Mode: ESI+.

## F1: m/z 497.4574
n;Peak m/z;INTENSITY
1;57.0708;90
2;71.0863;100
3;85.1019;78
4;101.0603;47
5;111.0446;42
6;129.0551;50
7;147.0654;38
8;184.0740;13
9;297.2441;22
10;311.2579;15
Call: Composition C31H61O4+; not identified further. Likely class: Fatty Acyls. Estimated probability 0.99. tR 8.5 min.
Annotated peaks: 311.2579 C19H35O3+ (loss of C12H26O) | 297.2441 C18H33O3+ | 147.0654 C6H11O4+ | 129.0551 C6H9O3+ | 111.0446 C6H7O2+ | 101.0603 C5H9O2+ | 85.1019 C6H13+ | 71.0863 C5H11+ | 57.0708 C4H9+

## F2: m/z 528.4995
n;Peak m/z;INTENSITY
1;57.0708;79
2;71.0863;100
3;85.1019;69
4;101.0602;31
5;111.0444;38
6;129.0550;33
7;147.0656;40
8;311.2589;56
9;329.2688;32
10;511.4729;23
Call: Likely formula C32H62O4 ([M+NH4]+, ion C32H66NO4+). Likely class: Fatty Acyls. Estimated probability 0.99. tR 8.5 min.
Annotated peaks: 511.4729 C32H63O4+ (loss of NH3) | 329.2688 C19H37O4+ (loss of C13H29N) | 147.0656 C6H11O4+ | 129.0550 C6H9O3+ | 111.0444 C6H7O2+ | 101.0602 C5H9O2+ | 85.1019 C6H13+ | 71.0863 C5H11+ | 57.0708 C4H9+
Candidates for C32H62O4 [M+NH4]+, with the chance of each: bis(11-methyldodecyl) hexanedioate, CC(C)CCCCCCCCCCOC(=O)CCCCC(=O)OCCCCCCCCCCC(C)C, p=23% | ditridecyl hexanedioate, CCCCCCCCCCCCCOC(=O)CCCCC(=O)OCCCCCCCCCCCCC, p=6% | bis(3-butylnonyl) hexanedioate, CCCCCCC(CCCC)CCOC(=O)CCCCC(=O)OCCC(CCCC)CCCCCC, p=5% | not listed, p=66%

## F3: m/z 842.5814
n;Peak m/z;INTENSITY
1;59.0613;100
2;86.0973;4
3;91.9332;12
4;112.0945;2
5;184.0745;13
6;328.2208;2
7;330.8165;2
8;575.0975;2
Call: Not annotated. tR 8.6 min.

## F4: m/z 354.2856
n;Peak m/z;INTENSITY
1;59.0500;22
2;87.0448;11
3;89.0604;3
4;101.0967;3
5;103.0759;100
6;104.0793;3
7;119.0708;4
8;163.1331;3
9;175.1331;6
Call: Likely formula C17H36O6 ([M+NH4]+, ion C17H40NO6+). Likely class: Organooxygen compounds. Estimated probability 0.95. tR 8.6 min.
Annotated peaks: 175.1331 C9H19O3+ (loss of C8H21NO3) | 103.0759 C5H11O2+ | 87.0448 C4H7O2+ | 59.0500 C3H7O+
Candidates for C17H36O6 [M+NH4]+, with the chance of each: CCCCOCCOCCOCOCCOCCOCCCC, p=42% | not listed, p=58%

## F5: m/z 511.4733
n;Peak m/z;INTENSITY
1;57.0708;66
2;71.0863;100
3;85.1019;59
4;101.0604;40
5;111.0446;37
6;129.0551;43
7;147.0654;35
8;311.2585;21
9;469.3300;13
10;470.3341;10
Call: Composition C32H63O4+; not identified further. Estimated probability 0.99. tR 8.6 min.
Annotated peaks: 311.2585 C19H35O3+ | 147.0654 C6H11O4+ | 129.0551 C6H9O3+ | 111.0446 C6H7O2+ | 101.0604 C5H9O2+ | 85.1019 C6H13+ | 71.0863 C5H11+ | 57.0708 C4H9+

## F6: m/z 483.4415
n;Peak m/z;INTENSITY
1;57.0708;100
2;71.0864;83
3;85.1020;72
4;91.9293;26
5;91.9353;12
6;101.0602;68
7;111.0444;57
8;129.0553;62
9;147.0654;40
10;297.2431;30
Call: Likely formula C30H58O4 ([M+H]+, ion C30H59O4+). Likely class: Fatty Acyls. Estimated probability 0.98. tR 8.6 min.
Annotated peaks: 297.2431 C18H33O3+ (loss of C12H26O) | 147.0654 C6H11O4+ | 129.0553 C6H9O3+ | 111.0444 C6H7O2+ | 101.0602 C5H9O2+ | 85.1020 C6H13+ | 71.0864 C5H11+ | 57.0708 C4H9+
Candidates for C30H58O4 [M+H]+, with the chance of each: bis(10-methylundecyl) hexanedioate, CC(C)CCCCCCCCCOC(=O)CCCCC(=O)OCCCCCCCCCC(C)C, p=24% | didodecyl hexanedioate, CCCCCCCCCCCCOC(=O)CCCCC(=O)OCCCCCCCCCCCC, p=9% | bis(2-ethyldecyl) hexanedioate, CCCCCCCCC(CC)COC(=O)CCCCC(=O)OCC(CC)CCCCCCCC, p=5% | bis(2-butyloctyl) hexanedioate, CCCCCCC(CCCC)COC(=O)CCCCC(=O)OCC(CCCC)CCCCCC, p=4% | not listed, p=58%

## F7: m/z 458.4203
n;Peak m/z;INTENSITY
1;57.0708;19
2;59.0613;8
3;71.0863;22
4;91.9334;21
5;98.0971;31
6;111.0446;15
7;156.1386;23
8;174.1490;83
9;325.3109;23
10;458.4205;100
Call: Composition C27H56NO4+; not identified further. Likely class: Fatty Acyls. Estimated probability 0.97. tR 8.6 min.
Annotated peaks: 458.4205 C27H56NO4+ (precursor) | 325.3109 C21H41O2+ (loss of C6H15NO2) | 174.1490 C9H20NO2+ | 156.1386 C9H18NO+ | 111.0446 C6H7O2+ | 98.0971 C6H12N+ | 71.0863 C5H11+ | 57.0708 C4H9+
Candidates for C27H55NO4 [M+H]+, with the chance of each: CCCCCCCCCCCCCCCCCC(=O)OC(C)CN(CC(C)O)CC(C)O (in silico), p=12% | not listed, p=88%

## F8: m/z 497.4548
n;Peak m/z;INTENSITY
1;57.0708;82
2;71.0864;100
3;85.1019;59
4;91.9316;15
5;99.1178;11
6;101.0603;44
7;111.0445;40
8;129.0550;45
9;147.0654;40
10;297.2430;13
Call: Composition C31H61O4+; not identified further. Likely class: Fatty Acyls. Estimated probability 0.99. tR 8.7 min.
Annotated peaks: 297.2430 C18H33O3+ | 147.0654 C6H11O4+ | 129.0550 C6H9O3+ | 111.0445 C6H7O2+ | 101.0603 C5H9O2+ | 99.1178 C7H15+ | 85.1019 C6H13+ | 71.0864 C5H11+ | 57.0708 C4H9+

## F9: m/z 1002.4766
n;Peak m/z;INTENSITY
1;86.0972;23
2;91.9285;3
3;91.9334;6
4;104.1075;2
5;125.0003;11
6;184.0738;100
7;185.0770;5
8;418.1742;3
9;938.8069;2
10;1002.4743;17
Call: Unassigned. tR 8.7 min.

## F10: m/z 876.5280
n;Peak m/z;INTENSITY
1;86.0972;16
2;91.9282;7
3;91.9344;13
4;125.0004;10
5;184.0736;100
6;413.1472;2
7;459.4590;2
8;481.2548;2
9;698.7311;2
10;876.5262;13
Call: Unknown. tR 8.7 min.

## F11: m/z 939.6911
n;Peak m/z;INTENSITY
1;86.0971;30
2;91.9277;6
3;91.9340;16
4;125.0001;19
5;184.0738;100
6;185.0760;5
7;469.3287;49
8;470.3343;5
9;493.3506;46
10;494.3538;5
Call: Unknown. tR 8.7 min.

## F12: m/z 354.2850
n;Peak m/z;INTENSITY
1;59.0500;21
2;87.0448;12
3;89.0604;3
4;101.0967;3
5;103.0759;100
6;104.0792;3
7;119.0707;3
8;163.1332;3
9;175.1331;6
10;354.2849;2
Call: Likely formula C17H36O6 ([M+NH4]+, ion C17H40NO6+). Likely class: Organooxygen compounds. Estimated probability 0.95. tR 8.7 min.
Annotated peaks: 354.2849 C17H40NO6+ (precursor) | 175.1331 C9H19O3+ (loss of C8H21NO3) | 103.0759 C5H11O2+ | 87.0448 C4H7O2+ | 59.0500 C3H7O+
Candidates for C17H36O6 [M+NH4]+, with the chance of each: CCCCOCCOCCOCOCCOCCOCCCC, p=42% | not listed, p=58%

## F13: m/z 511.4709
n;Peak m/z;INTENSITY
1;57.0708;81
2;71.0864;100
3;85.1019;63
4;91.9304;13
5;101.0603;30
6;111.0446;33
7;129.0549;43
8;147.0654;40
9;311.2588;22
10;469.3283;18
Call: Composition C32H63O4+; not identified further. Likely class: Fatty Acyls. Estimated probability 0.99. tR 8.7 min.
Annotated peaks: 311.2588 C19H35O3+ | 147.0654 C6H11O4+ | 129.0549 C6H9O3+ | 111.0446 C6H7O2+ | 101.0603 C5H9O2+ | 85.1019 C6H13+ | 71.0864 C5H11+ | 57.0708 C4H9+

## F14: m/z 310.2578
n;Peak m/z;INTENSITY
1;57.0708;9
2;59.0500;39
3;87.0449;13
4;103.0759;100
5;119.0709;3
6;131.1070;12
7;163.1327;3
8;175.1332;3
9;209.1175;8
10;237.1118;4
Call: Likely formula C15H32O5 ([M+NH4]+, ion C15H36NO5+). Estimated probability 0.97. tR 8.7 min.
Annotated peaks: 131.1070 C7H15O2+ (loss of C8H21NO3) | 103.0759 C5H11O2+ | 87.0449 C4H7O2+ | 59.0500 C3H7O+ | 57.0708 C4H9+
Candidates for C15H32O5 [M+NH4]+, with the chance of each: CCCCOCCOCCOCOCCOCCCC (in silico), p=19% | not listed, p=81%

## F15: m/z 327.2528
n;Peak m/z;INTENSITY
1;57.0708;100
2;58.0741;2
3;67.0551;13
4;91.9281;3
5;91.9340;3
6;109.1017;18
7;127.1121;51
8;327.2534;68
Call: Composition C19H35O4+; not identified further. Possibly formed in the source. Estimated probability 0.99. tR 8.8 min.
Annotated peaks: 327.2534 C19H35O4+ (precursor) | 127.1121 C8H15O+ | 109.1017 C8H13+ | 67.0551 C5H7+ | 57.0708 C4H9+

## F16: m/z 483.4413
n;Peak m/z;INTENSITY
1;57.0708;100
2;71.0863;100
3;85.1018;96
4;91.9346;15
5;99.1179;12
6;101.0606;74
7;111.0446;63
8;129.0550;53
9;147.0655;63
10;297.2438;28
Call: Likely formula C30H58O4 ([M+H]+, ion C30H59O4+). Likely class: Fatty Acyls. Estimated probability 0.98. tR 8.8 min.
Annotated peaks: 297.2438 C18H33O3+ (loss of C12H26O) | 147.0655 C6H11O4+ | 129.0550 C6H9O3+ | 111.0446 C6H7O2+ | 101.0606 C5H9O2+ | 99.1179 C7H15+ | 85.1018 C6H13+ | 71.0863 C5H11+ | 57.0708 C4H9+
Candidates for C30H58O4 [M+H]+, with the chance of each: bis(10-methylundecyl) hexanedioate, CC(C)CCCCCCCCCOC(=O)CCCCC(=O)OCCCCCCCCCC(C)C, p=24% | didodecyl hexanedioate, CCCCCCCCCCCCOC(=O)CCCCC(=O)OCCCCCCCCCCCC, p=9% | bis(2-ethyldecyl) hexanedioate, CCCCCCCCC(CC)COC(=O)CCCCC(=O)OCC(CC)CCCCCCCC, p=5% | bis(2-butyloctyl) hexanedioate, CCCCCCC(CCCC)COC(=O)CCCCC(=O)OCC(CCCC)CCCCCC, p=4% | not listed, p=58%

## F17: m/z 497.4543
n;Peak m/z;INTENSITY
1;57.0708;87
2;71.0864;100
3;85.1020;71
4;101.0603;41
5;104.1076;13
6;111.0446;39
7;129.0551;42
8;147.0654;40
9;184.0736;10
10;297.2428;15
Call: Composition C31H61O4+; not identified further. Likely class: Fatty Acyls. Estimated probability 0.99. tR 8.8 min.
Annotated peaks: 297.2428 C18H33O3+ | 147.0654 C6H11O4+ | 129.0551 C6H9O3+ | 111.0446 C6H7O2+ | 101.0603 C5H9O2+ | 85.1020 C6H13+ | 71.0864 C5H11+ | 57.0708 C4H9+

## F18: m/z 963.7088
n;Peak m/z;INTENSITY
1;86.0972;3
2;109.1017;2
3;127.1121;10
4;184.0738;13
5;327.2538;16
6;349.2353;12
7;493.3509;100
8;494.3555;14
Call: Composition C54H100NaO12+; not identified further. Likely class: Glycerolipids. Estimated probability 0.99. tR 8.8 min.
Annotated peaks: 349.2353 C19H34NaO4+ | 127.1121 C8H15O+

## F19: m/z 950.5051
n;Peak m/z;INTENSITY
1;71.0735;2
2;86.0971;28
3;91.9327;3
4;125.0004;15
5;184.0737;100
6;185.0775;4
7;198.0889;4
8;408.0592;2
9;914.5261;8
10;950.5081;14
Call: No confident match or formula. tR 8.8 min.

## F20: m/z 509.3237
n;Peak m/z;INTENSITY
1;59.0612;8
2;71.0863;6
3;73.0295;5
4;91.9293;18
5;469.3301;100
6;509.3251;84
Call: Ion formula probably C27H50KO6+. tR 8.8 min.
Annotated peaks: 509.3251 C27H50KO6+ (precursor) | 73.0295 C3H5O2+ | 71.0863 C5H11+

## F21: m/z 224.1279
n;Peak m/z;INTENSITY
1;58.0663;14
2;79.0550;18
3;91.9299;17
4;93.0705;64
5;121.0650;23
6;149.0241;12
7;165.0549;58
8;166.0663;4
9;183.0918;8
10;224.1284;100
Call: Composition C12H18NO3+; not identified further. Estimated probability 1.00. tR 8.9 min.
Annotated peaks: 224.1284 C12H18NO3+ (precursor) | 165.0549 C9H9O3+ (loss of C3H9N) | 121.0650 C8H9O+ (loss of C4H9NO2) | 93.0705 C7H9+ (loss of C5H9NO3) | 79.0550 C6H7+ (loss of C6H11NO3) | 58.0663 C3H8N+ (loss of C9H10O3)

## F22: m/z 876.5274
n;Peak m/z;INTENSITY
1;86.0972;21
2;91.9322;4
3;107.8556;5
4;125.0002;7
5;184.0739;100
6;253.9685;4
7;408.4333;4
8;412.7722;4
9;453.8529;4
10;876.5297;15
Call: Unknown. tR 8.9 min.

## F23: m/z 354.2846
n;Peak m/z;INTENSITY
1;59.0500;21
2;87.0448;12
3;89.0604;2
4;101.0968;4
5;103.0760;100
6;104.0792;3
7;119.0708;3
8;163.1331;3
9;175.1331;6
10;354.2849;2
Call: Likely formula C17H36O6 ([M+NH4]+, ion C17H40NO6+). Estimated probability 0.95. tR 8.9 min.
Annotated peaks: 354.2849 C17H40NO6+ (precursor) | 175.1331 C9H19O3+ (loss of C8H21NO3) | 103.0760 C5H11O2+ | 87.0448 C4H7O2+ | 59.0500 C3H7O+
Candidates for C17H36O6 [M+NH4]+, with the chance of each: CCCCOCCOCCOCOCCOCCOCCCC, p=42% | not listed, p=58%

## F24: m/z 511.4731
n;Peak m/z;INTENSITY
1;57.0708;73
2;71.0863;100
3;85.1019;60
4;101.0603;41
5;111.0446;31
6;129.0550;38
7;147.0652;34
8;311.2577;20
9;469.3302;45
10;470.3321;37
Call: Composition C32H63O4+; not identified further. Likely class: Fatty Acyls. Estimated probability 0.99. tR 8.9 min.
Annotated peaks: 311.2577 C19H35O3+ | 147.0652 C6H11O4+ | 129.0550 C6H9O3+ | 111.0446 C6H7O2+ | 101.0603 C5H9O2+ | 85.1019 C6H13+ | 71.0863 C5H11+ | 57.0708 C4H9+

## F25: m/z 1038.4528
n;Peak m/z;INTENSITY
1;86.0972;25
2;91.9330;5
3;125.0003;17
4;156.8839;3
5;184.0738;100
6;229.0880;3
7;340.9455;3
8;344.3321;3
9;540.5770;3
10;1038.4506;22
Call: Unknown. tR 8.9 min.

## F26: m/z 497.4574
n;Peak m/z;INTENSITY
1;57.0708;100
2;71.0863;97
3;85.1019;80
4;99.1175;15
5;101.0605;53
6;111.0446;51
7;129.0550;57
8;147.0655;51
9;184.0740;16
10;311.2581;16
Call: Composition C31H61O4+; not identified further. Likely class: Fatty Acyls. Estimated probability 0.99. tR 9.0 min.
Annotated peaks: 311.2581 C19H35O3+ (loss of C12H26O) | 147.0655 C6H11O4+ | 129.0550 C6H9O3+ | 111.0446 C6H7O2+ | 101.0605 C5H9O2+ | 99.1175 C7H15+ | 85.1019 C6H13+ | 71.0863 C5H11+ | 57.0708 C4H9+

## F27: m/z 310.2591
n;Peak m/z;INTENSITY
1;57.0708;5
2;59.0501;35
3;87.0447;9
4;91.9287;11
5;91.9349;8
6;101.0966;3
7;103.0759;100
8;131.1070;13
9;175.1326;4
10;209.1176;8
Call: Likely formula C15H32O5 ([M+NH4]+, ion C15H36NO5+). Likely class: Organooxygen compounds. Estimated probability 0.97. tR 9.0 min.
Annotated peaks: 131.1070 C7H15O2+ (loss of C8H21NO3) | 103.0759 C5H11O2+ | 87.0447 C4H7O2+ | 59.0501 C3H7O+ | 57.0708 C4H9+
Candidates for C15H32O5 [M+NH4]+, with the chance of each: CCCCOCCOCCOCOCCOCCCC (in silico), p=19% | not listed, p=81%

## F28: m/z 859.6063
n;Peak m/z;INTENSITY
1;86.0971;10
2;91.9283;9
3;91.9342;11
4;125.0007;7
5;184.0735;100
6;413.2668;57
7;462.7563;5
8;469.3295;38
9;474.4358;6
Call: No annotation. tR 9.0 min.

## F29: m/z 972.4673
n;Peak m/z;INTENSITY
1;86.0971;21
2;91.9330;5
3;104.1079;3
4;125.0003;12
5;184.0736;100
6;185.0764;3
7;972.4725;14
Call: Unknown. tR 9.0 min.

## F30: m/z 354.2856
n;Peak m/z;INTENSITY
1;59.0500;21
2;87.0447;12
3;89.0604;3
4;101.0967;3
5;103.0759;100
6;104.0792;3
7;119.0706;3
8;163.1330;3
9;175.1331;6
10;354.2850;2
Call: Likely formula C17H36O6 ([M+NH4]+, ion C17H40NO6+). Estimated probability 0.95. tR 9.0 min.
Annotated peaks: 354.2850 C17H40NO6+ (precursor) | 175.1331 C9H19O3+ (loss of C8H21NO3) | 103.0759 C5H11O2+ | 87.0447 C4H7O2+ | 59.0500 C3H7O+
Candidates for C17H36O6 [M+NH4]+, with the chance of each: CCCCOCCOCCOCOCCOCCOCCCC, p=42% | not listed, p=58%

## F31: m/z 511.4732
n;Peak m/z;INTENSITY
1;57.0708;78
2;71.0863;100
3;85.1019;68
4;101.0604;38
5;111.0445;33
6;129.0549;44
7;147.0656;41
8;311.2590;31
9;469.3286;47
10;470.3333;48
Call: Composition C32H63O4+; not identified further. Likely class: Fatty Acyls. Estimated probability 0.99. tR 9.1 min.
Annotated peaks: 311.2590 C19H35O3+ | 147.0656 C6H11O4+ | 129.0549 C6H9O3+ | 111.0445 C6H7O2+ | 101.0604 C5H9O2+ | 85.1019 C6H13+ | 71.0863 C5H11+ | 57.0708 C4H9+

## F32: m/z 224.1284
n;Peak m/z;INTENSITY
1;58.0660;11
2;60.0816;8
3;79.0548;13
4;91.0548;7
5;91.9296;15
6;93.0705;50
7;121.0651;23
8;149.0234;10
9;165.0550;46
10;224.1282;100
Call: Composition C12H18NO3+; not identified further. Estimated probability 1.00. tR 9.1 min.
Annotated peaks: 224.1282 C12H18NO3+ (precursor) | 165.0550 C9H9O3+ (loss of C3H9N) | 121.0651 C8H9O+ (loss of C4H9NO2) | 93.0705 C7H9+ (loss of C5H9NO3) | 91.0548 C7H7+ (loss of C5H11NO3) | 79.0548 C6H7+ (loss of C6H11NO3) | 60.0816 C3H10N+ (loss of C9H8O3) | 58.0660 C3H8N+ (loss of C9H10O3)
Candidates for C12H18NO3 [M]+, with the chance of each: tyrosine betaine, C[N+](C)(C)C(Cc1ccc(O)cc1)C(=O)O, p=10% | C[N+](C)(C)CC(OC(=O)O)c1ccccc1 (in silico), p=5% | not listed, p=85%

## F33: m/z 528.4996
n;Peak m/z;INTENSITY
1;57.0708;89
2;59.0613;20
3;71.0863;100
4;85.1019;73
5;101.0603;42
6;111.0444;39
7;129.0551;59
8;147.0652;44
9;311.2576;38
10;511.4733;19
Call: Likely formula C32H62O4 ([M+NH4]+, ion C32H66NO4+). Likely class: Fatty Acyls. Estimated probability 0.99. tR 9.1 min.
Annotated peaks: 511.4733 C32H63O4+ (loss of NH3) | 147.0652 C6H11O4+ | 129.0551 C6H9O3+ | 111.0444 C6H7O2+ | 101.0603 C5H9O2+ | 85.1019 C6H13+ | 71.0863 C5H11+ | 57.0708 C4H9+
Candidates for C32H62O4 [M+NH4]+, with the chance of each: bis(11-methyldodecyl) hexanedioate, CC(C)CCCCCCCCCCOC(=O)CCCCC(=O)OCCCCCCCCCCC(C)C, p=23% | ditridecyl hexanedioate, CCCCCCCCCCCCCOC(=O)CCCCC(=O)OCCCCCCCCCCCCC, p=6% | bis(3-butylnonyl) hexanedioate, CCCCCCC(CCCC)CCOC(=O)CCCCC(=O)OCCC(CCCC)CCCCCC, p=5% | not listed, p=66%

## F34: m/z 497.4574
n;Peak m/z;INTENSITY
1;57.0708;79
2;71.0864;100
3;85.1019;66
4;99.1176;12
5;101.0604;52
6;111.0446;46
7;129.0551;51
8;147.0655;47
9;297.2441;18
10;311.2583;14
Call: Composition C31H61O4+; not identified further. Likely class: Fatty Acyls. Estimated probability 0.99. tR 9.1 min.
Annotated peaks: 311.2583 C19H35O3+ (loss of C12H26O) | 297.2441 C18H33O3+ | 147.0655 C6H11O4+ | 129.0551 C6H9O3+ | 111.0446 C6H7O2+ | 101.0604 C5H9O2+ | 99.1176 C7H15+ | 85.1019 C6H13+ | 71.0864 C5H11+ | 57.0708 C4H9+

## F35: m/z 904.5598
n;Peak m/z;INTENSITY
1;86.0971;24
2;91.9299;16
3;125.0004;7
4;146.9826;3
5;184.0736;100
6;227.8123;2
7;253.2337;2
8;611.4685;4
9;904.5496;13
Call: No confident match or formula. tR 9.2 min.

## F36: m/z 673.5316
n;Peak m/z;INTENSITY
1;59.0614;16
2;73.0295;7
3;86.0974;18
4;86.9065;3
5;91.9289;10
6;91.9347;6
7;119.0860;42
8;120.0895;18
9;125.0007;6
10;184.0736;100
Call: Level 3: SM 32:2;O2 | C37H73N2O6P | [M+H]+. tR 9.2 min.
Annotated peaks: 125.0007 C2H6O4P+ | 119.0860 C9H11+ | 86.0974 C5H12N+ | 73.0295 C3H5O2+ | 59.0614 C2H7N2+

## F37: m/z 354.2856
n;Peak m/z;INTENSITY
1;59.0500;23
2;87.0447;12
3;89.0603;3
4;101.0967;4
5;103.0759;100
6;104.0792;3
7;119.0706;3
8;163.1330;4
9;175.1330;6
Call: Likely formula C17H36O6 ([M+NH4]+, ion C17H40NO6+). Likely class: Organooxygen compounds. Estimated probability 0.95. tR 9.2 min.
Annotated peaks: 175.1330 C9H19O3+ (loss of C8H21NO3) | 103.0759 C5H11O2+ | 101.0967 C6H13O+ | 87.0447 C4H7O2+ | 59.0500 C3H7O+
Candidates for C17H36O6 [M+NH4]+, with the chance of each: CCCCOCCOCCOCOCCOCCOCCCC, p=42% | not listed, p=58%

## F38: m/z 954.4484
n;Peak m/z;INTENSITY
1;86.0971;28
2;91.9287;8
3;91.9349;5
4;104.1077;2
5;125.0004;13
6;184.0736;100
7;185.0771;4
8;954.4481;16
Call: No annotation. tR 9.2 min.

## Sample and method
Sample origin: Homo sapiens
Acquired on: Q-Exactive
Study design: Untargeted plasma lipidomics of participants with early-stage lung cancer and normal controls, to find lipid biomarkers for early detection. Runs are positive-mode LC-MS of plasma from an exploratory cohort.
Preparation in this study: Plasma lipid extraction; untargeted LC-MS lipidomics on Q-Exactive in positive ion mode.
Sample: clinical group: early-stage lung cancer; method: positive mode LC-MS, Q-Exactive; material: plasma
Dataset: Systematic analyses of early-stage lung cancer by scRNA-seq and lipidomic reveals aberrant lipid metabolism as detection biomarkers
